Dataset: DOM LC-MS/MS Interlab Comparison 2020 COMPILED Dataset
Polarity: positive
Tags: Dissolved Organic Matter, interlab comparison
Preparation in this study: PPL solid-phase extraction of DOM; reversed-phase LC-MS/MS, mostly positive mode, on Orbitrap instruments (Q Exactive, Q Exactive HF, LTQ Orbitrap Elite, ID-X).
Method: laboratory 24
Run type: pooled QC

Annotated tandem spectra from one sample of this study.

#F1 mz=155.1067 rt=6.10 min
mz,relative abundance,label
67.054,41,C5H7+
81.070,37,C6H9+
95.086,80,C7H11+
109.101,100,C8H13+
119.086,18,C9H11+
136.993,15,
137.012,14,
137.096,37,C9H13O+
137.132,24,
155.107,31,precursor
Best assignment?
The ion is C9H15O2+. Estimated probability 1.00.

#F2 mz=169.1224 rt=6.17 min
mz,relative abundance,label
81.070,19,C6H9+
93.070,16,C7H9+
95.086,18,C7H11+
97.008,23,
107.086,100,C8H11+
109.065,23,C7H9O+
109.101,30,C8H13+
123.117,39,C9H15+
151.112,54,C10H15O+
169.122,16,precursor
Annotation?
C10H17O2+; most likely C10H16O2 as [M+H]+. No structure assigned. Estimated probability 0.94.

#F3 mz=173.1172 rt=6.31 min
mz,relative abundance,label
57.034,33,C3H5O+
67.054,64,C5H7+
71.049,28,C4H7O+
95.086,89,C7H11+
109.101,100,C8H13+
113.060,48,C6H9O2+
117.091,48,C6H13O2+
128.970,53,
154.942,83,
155.107,37,C9H15O2+
Best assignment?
C9H17O3+; most likely C9H16O3 as [M+H]+. No structure assigned. Estimated probability 0.95.

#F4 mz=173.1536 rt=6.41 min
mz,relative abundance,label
67.054,53,C5H7+
71.049,21,C4H7O+
95.049,31,
95.086,68,C7H11+
109.101,100,C8H13+
113.060,34,
117.091,34,C6H13O2+
137.096,27,
154.942,50,
155.107,43,
What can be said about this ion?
C10H21O2+; most likely C10H20O2 as [M+H]+. No structure assigned. Estimated probability 0.93.

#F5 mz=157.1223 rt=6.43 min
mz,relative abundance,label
69.070,100,C5H9+
81.070,32,C6H9+
93.070,44,C7H9+
97.065,46,C6H9O+
97.101,61,C7H13+
111.080,42,C7H11O+
111.117,39,C8H15+
121.101,60,C9H13+
139.075,54,
139.112,88,C9H15O+
What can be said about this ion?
C9H17O2+; most likely C9H16O2 as [M+H]+. No structure assigned. Estimated probability 0.94.
Candidates for C9H16O2 [M+H]+, with the chance of each: Hept-trans-2-en-1-yl acetate, CCCCC=CCOC(C)=O, p=3% | hex-2-en-1-yl propanoate, CCCC=CCOC(=O)CC, p=3% | Delta-nonalactone, CCCCC1CCCC(=O)O1, p=3% | Allyl hexanoate, C=CCOC(=O)CCCCC, p=3% | something else, p=88%

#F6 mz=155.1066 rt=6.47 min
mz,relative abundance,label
67.054,39,C5H7+
81.070,39,C6H9+
93.070,16,C7H9+
95.049,11,C6H7O+
95.086,80,C7H11+
109.101,100,C8H13+
119.086,16,C9H11+
137.096,39,C9H13O+
137.133,16,
155.107,32,precursor
Annotation?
The ion is C9H15O2+. Estimated probability 1.00.

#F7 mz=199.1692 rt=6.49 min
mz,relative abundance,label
55.055,12,C4H7+
69.070,87,C5H9+
83.086,22,C6H11+
97.101,14,C7H13+
111.117,100,C8H15+
123.080,12,
163.148,13,C12H19+
181.123,11,
181.158,11,C12H21O+
199.169,10,precursor
What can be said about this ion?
C12H23O2+; most likely C12H22O2 as [M+H]+. No structure assigned. Estimated probability 0.84.

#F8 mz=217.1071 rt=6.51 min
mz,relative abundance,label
69.070,30,C5H9+
89.060,16,C4H9O2+
101.060,9,C5H9O2+
111.044,34,C6H7O2+
111.117,54,C8H15+
129.055,17,C6H9O3+
155.070,70,C8H11O3+
173.081,90,C8H13O4+
199.097,11,C10H15O4+
217.107,100,precursor
Identity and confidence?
Best ion formula, uncertain: C10H17O5+. Estimated probability 0.82.

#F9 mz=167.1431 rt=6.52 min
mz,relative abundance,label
93.070,53,C7H9+
107.086,93,C8H11+
109.065,46,C7H9O+
111.021,58,
121.101,98,C9H13+
139.018,54,
139.075,56,
149.096,96,
149.133,78,C11H17+
167.143,100,precursor
What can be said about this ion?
The ion is C11H19O+. Estimated probability 1.00.

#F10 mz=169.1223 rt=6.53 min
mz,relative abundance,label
81.070,18,C6H9+
93.070,16,C7H9+
95.086,16,C7H11+
107.086,100,C8H11+
109.065,19,C7H9O+
109.101,30,C8H13+
123.117,40,C9H15+
133.101,15,C10H13+
151.112,53,C10H15O+
169.122,19,precursor
Annotation?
C10H17O2+; most likely C10H16O2 as [M+H]+. No structure assigned. Estimated probability 0.97.

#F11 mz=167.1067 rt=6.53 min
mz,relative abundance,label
97.028,11,C5H5O2+
105.034,10,C7H5O+
107.086,25,C8H11+
111.020,10,
121.101,21,C9H13+
139.018,11,
139.075,14,C8H11O2+
149.096,21,C10H13O+
149.133,15,
167.107,100,precursor
Annotation?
The ion is C10H15O2+. Possibly formed in the source. Estimated probability 1.00.

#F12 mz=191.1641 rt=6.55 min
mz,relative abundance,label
57.070,26,C4H9+
59.049,100,C3H7O+
85.101,22,C6H13+
89.060,22,C4H9O2+
105.963,18,
135.117,22,
145.065,15,
172.952,21,
173.060,19,
173.096,20,
Identity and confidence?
C10H23O3+; most likely C10H22O3 as [M+H]+. No structure assigned. Estimated probability 0.94.
